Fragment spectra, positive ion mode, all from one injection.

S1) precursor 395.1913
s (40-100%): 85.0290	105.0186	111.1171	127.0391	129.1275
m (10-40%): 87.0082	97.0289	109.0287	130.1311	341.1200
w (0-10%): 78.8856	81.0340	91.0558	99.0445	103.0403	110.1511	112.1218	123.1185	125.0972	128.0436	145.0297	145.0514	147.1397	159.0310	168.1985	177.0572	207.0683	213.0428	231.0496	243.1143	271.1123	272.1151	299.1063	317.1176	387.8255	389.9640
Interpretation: Peaks explained: 129.1275 C8H17O+, 127.0391 C6H7O3+, 111.1171 C8H15+. C17H31O10+; most likely C17H30O10 as [M+H]+. No structure assigned. Class: Fatty Acyls. Confidence 0.95. RT = 2.5 min

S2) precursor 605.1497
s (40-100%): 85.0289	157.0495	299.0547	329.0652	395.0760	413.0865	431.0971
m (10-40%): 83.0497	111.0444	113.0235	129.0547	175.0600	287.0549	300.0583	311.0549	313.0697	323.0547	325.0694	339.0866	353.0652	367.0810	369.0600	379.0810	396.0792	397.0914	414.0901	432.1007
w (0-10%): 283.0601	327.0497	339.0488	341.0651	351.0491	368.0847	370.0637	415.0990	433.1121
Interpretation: Main product ions: 413.0865 C21H17O9+, 395.0760 C21H15O8+, 329.0652 C17H13O7+, 299.0547 C16H11O6+, 157.0495 C7H9O4+, 85.0289 C4H5O2+. C28H29O15+; most likely C28H28O15 as [M+H]+. No structure assigned. Class: Flavonoids. Confidence 0.79. RT = 3.0 min

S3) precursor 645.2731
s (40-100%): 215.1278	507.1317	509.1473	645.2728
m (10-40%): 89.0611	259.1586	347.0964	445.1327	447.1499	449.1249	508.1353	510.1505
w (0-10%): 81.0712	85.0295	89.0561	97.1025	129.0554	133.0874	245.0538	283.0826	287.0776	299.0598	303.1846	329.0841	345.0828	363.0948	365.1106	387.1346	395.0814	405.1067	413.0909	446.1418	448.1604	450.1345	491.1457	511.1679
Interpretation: Main product ions: 509.1473 C18H30NaO15+, 507.1317 C18H28NaO15+, 215.1278 C11H19O4+. C28H46NaO15+; most likely C28H46O15 as [M+Na]+. No structure assigned. Class: Saccharolipids. Confidence 0.92. RT = 3.5 min

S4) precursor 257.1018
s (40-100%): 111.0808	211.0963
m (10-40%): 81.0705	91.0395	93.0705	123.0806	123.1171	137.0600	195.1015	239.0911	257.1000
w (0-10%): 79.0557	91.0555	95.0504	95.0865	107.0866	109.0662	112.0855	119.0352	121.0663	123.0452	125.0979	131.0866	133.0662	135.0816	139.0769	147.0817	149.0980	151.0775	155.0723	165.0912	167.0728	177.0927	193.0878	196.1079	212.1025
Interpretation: The ion is C12H17O6+. Confidence 0.96. RT = 2.3 min

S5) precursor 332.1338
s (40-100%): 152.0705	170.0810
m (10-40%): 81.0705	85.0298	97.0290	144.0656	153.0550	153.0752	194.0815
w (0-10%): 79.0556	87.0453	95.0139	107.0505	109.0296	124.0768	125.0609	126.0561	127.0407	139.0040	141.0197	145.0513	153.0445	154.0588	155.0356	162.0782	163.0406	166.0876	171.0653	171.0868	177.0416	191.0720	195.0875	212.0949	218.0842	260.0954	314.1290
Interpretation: Main product ions: 194.0815 C10H12NO3+, 170.0810 C8H12NO3+, 153.0550 C8H9O3+, 152.0705 C8H10NO2+, 144.0656 C6H10NO3+, 97.0290 C5H5O2+. C14H22NO8+; most likely C14H21NO8 as [M+H]+. No structure assigned. Confidence 0.96. RT = 0.7 min

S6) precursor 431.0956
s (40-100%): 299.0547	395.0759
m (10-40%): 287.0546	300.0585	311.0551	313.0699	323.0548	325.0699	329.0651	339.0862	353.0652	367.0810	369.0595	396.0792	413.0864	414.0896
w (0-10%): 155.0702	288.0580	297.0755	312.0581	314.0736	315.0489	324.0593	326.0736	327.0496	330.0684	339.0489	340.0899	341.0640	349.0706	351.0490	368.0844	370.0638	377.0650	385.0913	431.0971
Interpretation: Level 3: related to the [M+H-H2O]+ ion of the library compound, O=C1c2c(O)cc(O)cc2OC(c2ccc(O)c(OC3OC(CO)C(O)C(O)C3O)c2)C1O, with -H2O (-18.0106 Da). Ion formula C21H19O10+. The scaffold is a hypothesis. RT = 2.8 min

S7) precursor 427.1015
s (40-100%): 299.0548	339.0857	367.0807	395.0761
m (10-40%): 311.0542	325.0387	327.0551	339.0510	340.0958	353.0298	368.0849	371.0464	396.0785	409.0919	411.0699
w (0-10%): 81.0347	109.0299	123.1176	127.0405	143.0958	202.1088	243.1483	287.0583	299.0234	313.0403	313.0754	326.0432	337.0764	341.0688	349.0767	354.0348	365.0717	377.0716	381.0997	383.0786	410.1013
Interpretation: The ion is C22H19O9+. May be an in-source fragment. Confidence 0.94. RT = 3.1 min

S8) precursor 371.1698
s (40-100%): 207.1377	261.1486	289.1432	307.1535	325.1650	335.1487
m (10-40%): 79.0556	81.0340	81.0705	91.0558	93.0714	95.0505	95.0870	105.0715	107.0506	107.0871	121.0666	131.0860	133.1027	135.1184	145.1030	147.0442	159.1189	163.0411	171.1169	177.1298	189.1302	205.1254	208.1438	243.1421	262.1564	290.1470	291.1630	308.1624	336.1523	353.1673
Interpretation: Assigned ions: 335.1487 C18H23O6+, 307.1535 C17H23O5+, 289.1432 C17H21O4+, 207.1377 C13H19O2+. The ion is C18H27O8+. Confidence 0.98. RT = 3.2 min

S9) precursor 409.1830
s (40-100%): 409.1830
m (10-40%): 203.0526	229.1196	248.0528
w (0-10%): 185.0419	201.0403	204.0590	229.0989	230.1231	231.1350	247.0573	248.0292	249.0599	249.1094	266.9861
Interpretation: Fragment formulas: 249.1094 C12H18NaO4+, 247.0573 C11H12NaO5+, 229.1196 C13H18NaO2+, 203.0526 C6H12NaO6+, 201.0403 C8H9O6+, 185.0419 C6H10NaO5+. C19H30NaO8+; most likely C19H30O8 as [M+Na]+. No structure assigned. Confidence 0.97. RT = 2.0 min

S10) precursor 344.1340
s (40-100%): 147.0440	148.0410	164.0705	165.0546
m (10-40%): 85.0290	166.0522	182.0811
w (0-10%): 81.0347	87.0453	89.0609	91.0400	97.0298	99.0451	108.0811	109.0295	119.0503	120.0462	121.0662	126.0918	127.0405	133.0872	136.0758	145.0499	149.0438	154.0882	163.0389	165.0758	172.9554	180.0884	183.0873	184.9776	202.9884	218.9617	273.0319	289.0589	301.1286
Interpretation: Fragments: 165.0546 C9H9O3+, 164.0705 C9H10NO2+, 147.0440 C9H7O2+, 85.0290 C4H5O2+. The ion is C15H22NO8+. Confidence 0.99. RT = 1.7 min

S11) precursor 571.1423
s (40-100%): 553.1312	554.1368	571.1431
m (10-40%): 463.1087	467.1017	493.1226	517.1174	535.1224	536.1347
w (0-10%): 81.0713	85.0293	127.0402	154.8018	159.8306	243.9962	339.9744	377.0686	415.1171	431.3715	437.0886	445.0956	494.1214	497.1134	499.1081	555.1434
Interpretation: C26H28NaO13+; most likely C26H28O13 as [M+Na]+. No structure assigned. Class: Flavonoids. This ion alone may not settle the call. Confidence 0.93. RT = 2.6 min

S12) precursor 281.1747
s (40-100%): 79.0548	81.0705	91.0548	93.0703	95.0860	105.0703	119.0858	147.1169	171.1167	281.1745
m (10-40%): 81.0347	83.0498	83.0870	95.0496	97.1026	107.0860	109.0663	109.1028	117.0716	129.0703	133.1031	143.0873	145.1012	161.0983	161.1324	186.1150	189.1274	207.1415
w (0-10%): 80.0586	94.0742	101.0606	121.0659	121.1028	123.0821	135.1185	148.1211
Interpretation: Main product ions: 147.1169 C11H15+, 105.0703 C8H9+, 93.0703 C7H9+, 79.0548 C6H7+. The ion is C16H25O4+. Confidence 1.00. RT = 3.4 min

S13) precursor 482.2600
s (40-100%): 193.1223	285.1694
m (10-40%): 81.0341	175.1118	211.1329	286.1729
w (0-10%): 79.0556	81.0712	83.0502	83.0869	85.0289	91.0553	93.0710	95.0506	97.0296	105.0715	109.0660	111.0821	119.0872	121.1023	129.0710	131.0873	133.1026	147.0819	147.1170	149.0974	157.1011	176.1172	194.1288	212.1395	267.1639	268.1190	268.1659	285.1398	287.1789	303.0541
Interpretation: C21H40NO11+; most likely C21H36O11 as [M+NH4]+. No structure assigned. Confidence 0.97. RT = 2.5 min

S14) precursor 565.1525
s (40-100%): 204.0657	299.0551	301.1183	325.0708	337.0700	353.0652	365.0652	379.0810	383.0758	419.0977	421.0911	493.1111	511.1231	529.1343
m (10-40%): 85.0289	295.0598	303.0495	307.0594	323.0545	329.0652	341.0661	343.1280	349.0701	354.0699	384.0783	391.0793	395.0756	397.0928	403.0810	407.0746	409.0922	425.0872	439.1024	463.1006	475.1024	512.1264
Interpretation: Assigned ions: 511.1231 C26H23O11+, 383.0758 C20H15O8+, 353.0652 C19H13O7+. C26H29O14+; most likely C26H28O14 as [M+H]+. No structure assigned. Class: Flavonoids. Confidence 0.98. RT = 2.5 min

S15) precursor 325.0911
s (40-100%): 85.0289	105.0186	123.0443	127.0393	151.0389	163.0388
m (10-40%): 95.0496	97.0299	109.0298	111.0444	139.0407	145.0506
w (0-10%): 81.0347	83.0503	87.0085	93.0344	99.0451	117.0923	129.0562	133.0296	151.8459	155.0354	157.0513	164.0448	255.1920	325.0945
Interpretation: Peaks explained: 163.0388 C9H7O3+, 151.0389 C8H7O3+, 123.0443 C7H7O2+, 85.0289 C4H5O2+. The ion is C15H17O8+. Confidence 0.91. RT = 1.1 min

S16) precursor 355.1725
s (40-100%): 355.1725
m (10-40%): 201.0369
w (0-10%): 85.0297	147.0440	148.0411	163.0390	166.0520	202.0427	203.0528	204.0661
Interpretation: Fragments: 203.0528 C6H12NaO6+, 201.0369 C6H10NaO6+, 163.0390 C9H7O3+, 147.0440 C9H7O2+. C16H28NaO7+; most likely C16H28O7 as [M+Na]+. No structure assigned. Confidence 0.95. RT = 2.3 min

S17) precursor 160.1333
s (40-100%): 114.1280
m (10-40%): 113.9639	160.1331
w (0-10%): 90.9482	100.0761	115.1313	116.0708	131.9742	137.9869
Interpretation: The ion is C8H18NO2+. Class: Carboxylic acids and derivatives. Confidence 1.00. RT = 0.6 min

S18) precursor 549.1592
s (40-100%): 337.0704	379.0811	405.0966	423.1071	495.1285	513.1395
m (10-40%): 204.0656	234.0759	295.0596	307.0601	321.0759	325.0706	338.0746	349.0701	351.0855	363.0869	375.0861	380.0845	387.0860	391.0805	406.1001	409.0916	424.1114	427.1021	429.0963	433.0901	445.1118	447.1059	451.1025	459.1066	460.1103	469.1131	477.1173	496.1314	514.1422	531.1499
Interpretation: Fragment formulas: 513.1395 C26H25O11+, 495.1285 C26H23O10+, 337.0704 C19H13O6+. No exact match. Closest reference: Isoviolanthin, CC1OC(c2c(O)c(C3OC(CO)C(O)C(O)C3O)c3oc(-c4ccc(O)cc4)cc(=O)c3c2O)C(O)C(O)C1O ([M+H]+ 579.1708), shifted by -30.0106 (-CH2O). Ion C26H29O13+, neutral C26H28O13. Treat the relationship as a lead only. RT = 2.5 min

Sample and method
Organism or sample type: Zea mays
Acquired on: Q-Exactive
Sample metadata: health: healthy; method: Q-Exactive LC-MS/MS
Data set: 3D-Maize I
Tags: Maize, Metabolomics, LC-MS/MS
Accession: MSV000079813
